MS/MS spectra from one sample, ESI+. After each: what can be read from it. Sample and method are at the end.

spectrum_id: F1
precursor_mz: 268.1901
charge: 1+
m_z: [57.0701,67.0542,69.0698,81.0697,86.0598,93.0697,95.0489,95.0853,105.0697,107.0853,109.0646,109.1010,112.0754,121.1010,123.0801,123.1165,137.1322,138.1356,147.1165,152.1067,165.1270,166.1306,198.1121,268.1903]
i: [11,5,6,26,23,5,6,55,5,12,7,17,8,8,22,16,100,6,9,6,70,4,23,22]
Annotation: The ion is C15H26NO3+. tR 5.0 min.
Annotated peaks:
  268.1903: precursor
  198.1121: C10H16NO3+
  165.1270: C11H17O+
  152.1067: C9H14NO+
  147.1165: C11H15+
  137.1322: C10H17+
  123.1165: C9H15+
  123.0801: C8H11O+
  112.0754: C6H10NO+
  109.1010: C8H13+
  109.0646: C7H9O+
  107.0853: C8H11+
  105.0697: C8H9+
  95.0853: C7H11+
  95.0489: C6H7O+
  93.0697: C7H9+
  86.0598: C4H8NO+
  81.0697: C6H9+
  69.0698: C5H9+
  67.0542: C5H7+
  57.0701: C4H9+

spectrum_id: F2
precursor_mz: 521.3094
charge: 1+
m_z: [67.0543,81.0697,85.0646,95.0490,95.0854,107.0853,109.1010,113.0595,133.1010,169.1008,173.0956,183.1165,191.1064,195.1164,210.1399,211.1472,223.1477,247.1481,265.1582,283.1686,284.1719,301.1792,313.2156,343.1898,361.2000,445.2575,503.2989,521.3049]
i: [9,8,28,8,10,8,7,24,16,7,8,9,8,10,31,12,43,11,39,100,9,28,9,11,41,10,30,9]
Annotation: The ion is C29H45O8+. tR 5.0 min.
Annotated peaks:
  521.3049: precursor
  503.2989: C29H43O7+
  445.2575: C26H37O6+
  361.2000: C21H29O5+
  343.1898: C21H27O4+
  313.2156: C21H29O2+
  301.1792: C19H25O3+
  283.1686: C19H23O2+
  265.1582: C19H21O+
  247.1481: C19H19+
  223.1477: C17H19+
  211.1472: C16H19+
  210.1399: C16H18+•
  195.1164: C15H15+
  191.1064: C12H15O2+
  183.1165: C14H15+
  173.0956: C12H13O+
  169.1008: C13H13+
  133.1010: C10H13+
  113.0595: C6H9O2+
  109.1010: C8H13+
  107.0853: C8H11+
  95.0854: C7H11+
  95.0490: C6H7O+
  85.0646: C5H9O+
  81.0697: C6H9+
  67.0543: C5H7+

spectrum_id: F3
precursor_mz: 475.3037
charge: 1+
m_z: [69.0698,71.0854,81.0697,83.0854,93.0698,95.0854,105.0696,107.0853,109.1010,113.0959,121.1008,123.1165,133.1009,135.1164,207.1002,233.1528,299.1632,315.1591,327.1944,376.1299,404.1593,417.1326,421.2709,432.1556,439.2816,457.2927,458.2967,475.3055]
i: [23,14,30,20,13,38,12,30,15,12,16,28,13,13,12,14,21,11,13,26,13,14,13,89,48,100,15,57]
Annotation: The ion is C28H43O6+. tR 5.1 min.
Annotated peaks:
  475.3055: precursor
  457.2927: C28H41O5+
  327.1944: C21H27O3+
  315.1591: C19H23O4+
  299.1632: C19H23O3+
  233.1528: C15H21O2+
  207.1002: C12H15O3+
  135.1164: C10H15+
  133.1009: C10H13+
  123.1165: C9H15+
  113.0959: C7H13O+
  109.1010: C8H13+
  107.0853: C8H11+
  105.0696: C8H9+
  95.0854: C7H11+
  93.0698: C7H9+
  83.0854: C6H11+
  81.0697: C6H9+
  71.0854: C5H11+
  69.0698: C5H9+

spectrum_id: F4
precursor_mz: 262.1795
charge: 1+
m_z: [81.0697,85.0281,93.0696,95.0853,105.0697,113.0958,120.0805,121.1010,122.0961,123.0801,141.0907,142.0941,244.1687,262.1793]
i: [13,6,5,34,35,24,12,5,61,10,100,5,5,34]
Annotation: The ion is C16H24NO2+. tR 5.1 min.
Annotated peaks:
  262.1793: precursor
  244.1687: C16H22NO+
  141.0907: C8H13O2+
  123.0801: C8H11O+
  122.0961: C8H12N+
  120.0805: C8H10N+
  113.0958: C7H13O+
  105.0697: C8H9+
  95.0853: C7H11+
  93.0696: C7H9+
  85.0281: C4H5O2+
  81.0697: C6H9+

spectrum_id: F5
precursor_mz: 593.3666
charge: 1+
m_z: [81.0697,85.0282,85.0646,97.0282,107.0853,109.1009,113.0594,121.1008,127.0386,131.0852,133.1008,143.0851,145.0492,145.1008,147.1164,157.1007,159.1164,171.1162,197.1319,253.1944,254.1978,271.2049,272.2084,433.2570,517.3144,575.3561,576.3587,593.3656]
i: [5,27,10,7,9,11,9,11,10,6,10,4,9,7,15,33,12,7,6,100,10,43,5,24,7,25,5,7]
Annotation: The ion is C33H53O9+. tR 5.1 min.
Annotated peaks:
  593.3656: precursor
  575.3561: C33H51O8+
  517.3144: C30H45O7+
  433.2570: C25H37O6+
  271.2049: C19H27O+
  253.1944: C19H25+
  197.1319: C15H17+
  171.1162: C13H15+
  159.1164: C12H15+
  157.1007: C12H13+
  147.1164: C11H15+
  145.1008: C11H13+
  145.0492: C6H9O4+
  143.0851: C11H11+
  133.1008: C10H13+
  131.0852: C10H11+
  127.0386: C6H7O3+
  113.0594: C6H9O2+
  109.1009: C8H13+
  107.0853: C8H11+
  97.0282: C5H5O2+
  85.0646: C5H9O+
  85.0282: C4H5O2+
  81.0697: C6H9+

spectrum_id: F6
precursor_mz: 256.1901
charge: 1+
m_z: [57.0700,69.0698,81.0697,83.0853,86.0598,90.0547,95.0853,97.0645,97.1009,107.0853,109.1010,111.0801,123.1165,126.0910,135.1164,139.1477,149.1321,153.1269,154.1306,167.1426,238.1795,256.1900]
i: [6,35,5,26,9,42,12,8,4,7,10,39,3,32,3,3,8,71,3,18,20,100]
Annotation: The ion is C14H26NO3+. tR 5.1 min.
Annotated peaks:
  256.1900: precursor
  238.1795: C14H24NO2+
  167.1426: C11H19O+
  153.1269: C10H17O+
  149.1321: C11H17+
  139.1477: C10H19+
  135.1164: C10H15+
  126.0910: C7H12NO+
  123.1165: C9H15+
  111.0801: C7H11O+
  109.1010: C8H13+
  107.0853: C8H11+
  97.1009: C7H13+
  97.0645: C6H9O+
  95.0853: C7H11+
  90.0547: C3H8NO2+
  86.0598: C4H8NO+
  83.0853: C6H11+
  81.0697: C6H9+
  69.0698: C5H9+
  57.0700: C4H9+

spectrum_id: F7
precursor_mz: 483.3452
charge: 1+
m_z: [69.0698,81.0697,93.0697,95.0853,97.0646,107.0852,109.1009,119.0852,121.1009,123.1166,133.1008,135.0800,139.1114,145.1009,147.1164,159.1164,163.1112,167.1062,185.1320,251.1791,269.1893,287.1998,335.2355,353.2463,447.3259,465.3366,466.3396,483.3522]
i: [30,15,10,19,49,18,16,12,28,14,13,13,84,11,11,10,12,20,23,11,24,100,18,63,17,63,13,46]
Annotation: The ion is C31H47O4+. tR 5.1 min.
Annotated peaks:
  465.3366: C31H45O3+
  447.3259: C31H43O2+
  353.2463: C24H33O2+
  335.2355: C24H31O+
  287.1998: C19H27O2+
  269.1893: C19H25O+
  251.1791: C19H23+
  185.1320: C14H17+
  167.1062: C10H15O2+
  163.1112: C11H15O+
  159.1164: C12H15+
  147.1164: C11H15+
  145.1009: C11H13+
  139.1114: C9H15O+
  135.0800: C9H11O+
  133.1008: C10H13+
  123.1166: C9H15+
  119.0852: C9H11+
  109.1009: C8H13+
  107.0852: C8H11+
  97.0646: C6H9O+
  95.0853: C7H11+
  93.0697: C7H9+
  81.0697: C6H9+
  69.0698: C5H9+

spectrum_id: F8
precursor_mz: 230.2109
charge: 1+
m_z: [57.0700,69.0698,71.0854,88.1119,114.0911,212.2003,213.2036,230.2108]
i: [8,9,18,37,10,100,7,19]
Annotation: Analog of 3-hydroxylauroyl amylamine (CCCCCCCCCC(O)CC(=O)NCCCCC); mass difference -56.0626, -C4H8. That gives C13H27NO2 ([M+H]+). Likely change: C4H8 fewer (shorter chain). tR 5.1 min.
Annotated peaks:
  230.2108: precursor
  212.2003: C13H26NO+
  114.0911: C6H12NO+
  88.1119: C5H14N+
  71.0854: C5H11+
  69.0698: C5H9+
  57.0700: C4H9+

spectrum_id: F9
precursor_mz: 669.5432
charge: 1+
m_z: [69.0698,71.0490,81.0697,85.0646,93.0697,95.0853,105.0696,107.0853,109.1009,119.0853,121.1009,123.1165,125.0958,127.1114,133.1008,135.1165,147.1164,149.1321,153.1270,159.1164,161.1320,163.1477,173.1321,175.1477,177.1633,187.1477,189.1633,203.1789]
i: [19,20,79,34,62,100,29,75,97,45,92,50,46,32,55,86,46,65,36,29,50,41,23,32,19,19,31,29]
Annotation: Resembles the [M+H]+ spectrum of DG 36:6 (m/z 613.4827); the precursor differs by +C4H8. That gives C43H72O5 ([M+H]+). The formula is firmer than the structure. tR 5.1 min.
Annotated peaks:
  203.1789: C15H23+
  189.1633: C14H21+
  187.1477: C14H19+
  177.1633: C13H21+
  175.1477: C13H19+
  173.1321: C13H17+
  163.1477: C12H19+
  161.1320: C12H17+
  159.1164: C12H15+
  149.1321: C11H17+
  147.1164: C11H15+
  135.1165: C10H15+
  133.1008: C10H13+
  123.1165: C9H15+
  119.0853: C9H11+
  109.1009: C8H13+
  107.0853: C8H11+
  105.0696: C8H9+
  95.0853: C7H11+
  93.0697: C7H9+
  81.0697: C6H9+
  69.0698: C5H9+

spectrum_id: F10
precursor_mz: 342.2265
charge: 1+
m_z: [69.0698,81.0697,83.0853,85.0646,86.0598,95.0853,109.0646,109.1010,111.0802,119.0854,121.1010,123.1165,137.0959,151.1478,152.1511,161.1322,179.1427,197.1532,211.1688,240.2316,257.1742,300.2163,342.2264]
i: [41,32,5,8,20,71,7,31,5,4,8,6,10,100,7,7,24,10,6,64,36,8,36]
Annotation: The ion is C18H32NO5+. tR 5.1 min.
Annotated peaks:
  342.2264: precursor
  300.2163: C16H30NO4+
  257.1742: C14H25O4+
  240.2316: C15H30NO+
  211.1688: C13H23O2+
  197.1532: C12H21O2+
  179.1427: C12H19O+
  161.1322: C12H17+
  151.1478: C11H19+
  137.0959: C9H13O+
  123.1165: C9H15+
  119.0854: C9H11+
  111.0802: C7H11O+
  109.1010: C8H13+
  109.0646: C7H9O+
  95.0853: C7H11+
  86.0598: C4H8NO+
  85.0646: C5H9O+
  83.0853: C6H11+
  81.0697: C6H9+
  69.0698: C5H9+

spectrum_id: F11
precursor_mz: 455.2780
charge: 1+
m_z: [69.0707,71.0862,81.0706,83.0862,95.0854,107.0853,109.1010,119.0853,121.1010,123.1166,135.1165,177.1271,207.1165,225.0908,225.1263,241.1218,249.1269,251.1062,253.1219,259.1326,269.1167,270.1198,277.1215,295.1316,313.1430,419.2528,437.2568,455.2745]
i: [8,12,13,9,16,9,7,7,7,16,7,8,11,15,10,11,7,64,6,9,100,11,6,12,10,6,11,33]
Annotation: The ion is C28H39O5+. tR 5.1 min.
Annotated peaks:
  455.2745: precursor
  313.1430: C19H21O4+
  295.1316: C19H19O3+
  269.1167: C17H17O3+
  259.1326: C16H19O3+
  253.1219: C17H17O2+
  251.1062: C17H15O2+
  249.1269: C18H17O+
  241.1218: C16H17O2+
  225.1263: C16H17O+
  225.0908: C15H13O2+
  207.1165: C16H15+
  177.1271: C12H17O+
  135.1165: C10H15+
  123.1166: C9H15+
  119.0853: C9H11+
  109.1010: C8H13+
  107.0853: C8H11+
  95.0854: C7H11+
  83.0862: C6H11+
  81.0706: C6H9+
  71.0862: C5H11+
  69.0707: C5H9+

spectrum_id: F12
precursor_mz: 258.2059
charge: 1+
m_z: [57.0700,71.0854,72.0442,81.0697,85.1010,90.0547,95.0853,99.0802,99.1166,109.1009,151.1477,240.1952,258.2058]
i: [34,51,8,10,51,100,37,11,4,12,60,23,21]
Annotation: Ion C14H28NO3+, likely [M+H]+ of C14H27NO3; structure open. tR 5.2 min.
Annotated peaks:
  258.2058: precursor
  240.1952: C14H26NO2+
  151.1477: C11H19+
  109.1009: C8H13+
  99.1166: C7H15+
  99.0802: C6H11O+
  95.0853: C7H11+
  90.0547: C3H8NO2+
  85.1010: C6H13+
  81.0697: C6H9+
  72.0442: C3H6NO+
  71.0854: C5H11+
  57.0700: C4H9+

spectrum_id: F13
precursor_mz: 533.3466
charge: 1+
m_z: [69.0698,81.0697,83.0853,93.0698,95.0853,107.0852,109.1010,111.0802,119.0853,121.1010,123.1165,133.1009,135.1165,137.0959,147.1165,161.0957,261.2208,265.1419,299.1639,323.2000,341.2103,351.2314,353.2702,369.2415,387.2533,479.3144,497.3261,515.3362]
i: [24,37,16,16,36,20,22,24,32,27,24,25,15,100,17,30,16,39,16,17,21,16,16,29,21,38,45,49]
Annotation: The ion is C31H49O7+. tR 5.2 min.
Annotated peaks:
  515.3362: C31H47O6+
  497.3261: C31H45O5+
  479.3144: C31H43O4+
  387.2533: C24H35O4+
  369.2415: C24H33O3+
  341.2103: C22H29O3+
  299.1639: C19H23O3+
  265.1419: C15H21O4+
  261.2208: C18H29O+
  161.0957: C11H13O+
  147.1165: C11H15+
  137.0959: C9H13O+
  135.1165: C10H15+
  133.1009: C10H13+
  123.1165: C9H15+
  119.0853: C9H11+
  111.0802: C7H11O+
  109.1010: C8H13+
  107.0852: C8H11+
  95.0853: C7H11+
  93.0698: C7H9+
  83.0853: C6H11+
  81.0697: C6H9+
  69.0698: C5H9+

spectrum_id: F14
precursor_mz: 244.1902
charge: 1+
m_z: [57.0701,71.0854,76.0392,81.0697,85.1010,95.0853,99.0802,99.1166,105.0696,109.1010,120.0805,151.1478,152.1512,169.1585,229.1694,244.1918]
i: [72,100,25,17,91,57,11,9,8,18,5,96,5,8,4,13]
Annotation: The ion is C13H26NO3+. Class: Carboxylic acids and derivatives. tR 5.2 min.
Annotated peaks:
  244.1918: precursor
  169.1585: C11H21O+
  151.1478: C11H19+
  120.0805: C8H10N+
  109.1010: C8H13+
  105.0696: C8H9+
  99.1166: C7H15+
  99.0802: C6H11O+
  95.0853: C7H11+
  85.1010: C6H13+
  81.0697: C6H9+
  76.0392: C2H6NO2+
  71.0854: C5H11+
  57.0701: C4H9+

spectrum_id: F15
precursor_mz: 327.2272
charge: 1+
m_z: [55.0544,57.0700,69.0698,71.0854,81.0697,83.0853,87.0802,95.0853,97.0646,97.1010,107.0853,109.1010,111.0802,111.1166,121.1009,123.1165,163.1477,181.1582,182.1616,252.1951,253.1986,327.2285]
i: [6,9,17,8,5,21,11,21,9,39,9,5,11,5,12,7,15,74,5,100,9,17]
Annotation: The ion is C17H31N2O4+. tR 5.2 min.
Annotated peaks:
  327.2285: precursor
  252.1951: C15H26NO2+
  181.1582: C12H21O+
  163.1477: C12H19+
  123.1165: C9H15+
  111.1166: C8H15+
  111.0802: C7H11O+
  109.1010: C8H13+
  107.0853: C8H11+
  97.1010: C7H13+
  97.0646: C6H9O+
  95.0853: C7H11+
  87.0802: C5H11O+
  83.0853: C6H11+
  81.0697: C6H9+
  71.0854: C5H11+
  69.0698: C5H9+
  57.0700: C4H9+
  55.0544: C4H7+

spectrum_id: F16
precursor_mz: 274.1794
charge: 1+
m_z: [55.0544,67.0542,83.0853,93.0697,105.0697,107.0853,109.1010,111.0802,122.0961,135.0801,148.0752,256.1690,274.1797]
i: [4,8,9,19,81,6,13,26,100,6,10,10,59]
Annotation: Ion C17H24NO2+, likely [M+H]+ of C17H23NO2; structure open. tR 5.2 min.
Annotated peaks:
  274.1797: precursor
  256.1690: C17H22NO+
  148.0752: C9H10NO+
  135.0801: C9H11O+
  122.0961: C8H12N+
  111.0802: C7H11O+
  109.1010: C8H13+
  107.0853: C8H11+
  105.0697: C8H9+
  93.0697: C7H9+
  83.0853: C6H11+
  67.0542: C5H7+
  55.0544: C4H7+

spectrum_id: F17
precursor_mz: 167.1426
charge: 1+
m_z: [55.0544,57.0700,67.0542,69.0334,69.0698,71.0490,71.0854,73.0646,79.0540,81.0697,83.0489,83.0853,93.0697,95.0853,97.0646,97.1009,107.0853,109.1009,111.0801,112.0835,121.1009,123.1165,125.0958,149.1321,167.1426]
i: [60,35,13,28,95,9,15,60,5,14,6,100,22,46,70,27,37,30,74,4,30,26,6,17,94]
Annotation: The ion is C11H19O+. tR 5.3 min.
Annotated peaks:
  167.1426: precursor
  149.1321: C11H17+
  125.0958: C8H13O+
  123.1165: C9H15+
  111.0801: C7H11O+
  109.1009: C8H13+
  107.0853: C8H11+
  97.1009: C7H13+
  97.0646: C6H9O+
  95.0853: C7H11+
  93.0697: C7H9+
  83.0853: C6H11+
  83.0489: C5H7O+
  81.0697: C6H9+
  79.0540: C6H7+
  73.0646: C4H9O+
  71.0854: C5H11+
  71.0490: C4H7O+
  69.0698: C5H9+
  69.0334: C4H5O+
  67.0542: C5H7+
  57.0700: C4H9+
  55.0544: C4H7+

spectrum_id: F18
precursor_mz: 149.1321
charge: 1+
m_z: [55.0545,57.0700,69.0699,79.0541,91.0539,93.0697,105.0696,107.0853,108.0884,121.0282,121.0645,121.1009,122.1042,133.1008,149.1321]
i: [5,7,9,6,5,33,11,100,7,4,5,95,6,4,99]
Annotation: The ion is C11H17+. tR 5.3 min.
Annotated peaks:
  149.1321: precursor
  133.1008: C10H13+
  107.0853: C8H11+
  105.0696: C8H9+
  93.0697: C7H9+
  91.0539: C7H7+
  79.0541: C6H7+
  69.0699: C5H9+
  57.0700: C4H9+
  55.0545: C4H7+

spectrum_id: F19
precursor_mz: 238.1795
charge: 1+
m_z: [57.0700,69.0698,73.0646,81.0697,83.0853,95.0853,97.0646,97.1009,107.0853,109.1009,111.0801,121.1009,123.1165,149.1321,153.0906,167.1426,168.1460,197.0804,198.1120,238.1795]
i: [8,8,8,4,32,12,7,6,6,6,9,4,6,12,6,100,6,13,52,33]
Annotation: The ion is C14H24NO2+. tR 5.3 min.
Annotated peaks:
  238.1795: precursor
  167.1426: C11H19O+
  153.0906: C9H13O2+
  149.1321: C11H17+
  123.1165: C9H15+
  111.0801: C7H11O+
  109.1009: C8H13+
  107.0853: C8H11+
  97.1009: C7H13+
  97.0646: C6H9O+
  95.0853: C7H11+
  83.0853: C6H11+
  81.0697: C6H9+
  73.0646: C4H9O+
  69.0698: C5H9+
  57.0700: C4H9+

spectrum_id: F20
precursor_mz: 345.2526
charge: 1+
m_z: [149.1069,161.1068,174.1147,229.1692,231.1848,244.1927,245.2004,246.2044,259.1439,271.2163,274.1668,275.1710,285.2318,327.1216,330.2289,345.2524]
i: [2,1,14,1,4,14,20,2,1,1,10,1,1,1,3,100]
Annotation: Ion C21H33N2O2+, likely [M+H]+ of C21H32N2O2; structure open. tR 5.3 min.
Annotated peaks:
  345.2524: precursor
  330.2289: C20H30N2O2+•
  285.2318: C19H29N2+
  274.1668: C16H22N2O2+•
  271.2163: C18H27N2+
  259.1439: C15H19N2O2+
  245.2004: C16H25N2+
  244.1927: C16H24N2+•
  231.1848: C15H23N2+
  229.1692: C15H21N2+
  174.1147: C11H14N2+•
  161.1068: C10H13N2+
  149.1069: C9H13N2+

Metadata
Organism or sample type: Alternaria
Mass spectrometer: Q Exactive
Material: fungal culture extract
Method: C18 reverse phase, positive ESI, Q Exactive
Extract: ethyl acetate
Time: 3 weeks
Dataset: Chemical and Genetic Fungal Diversity
Repository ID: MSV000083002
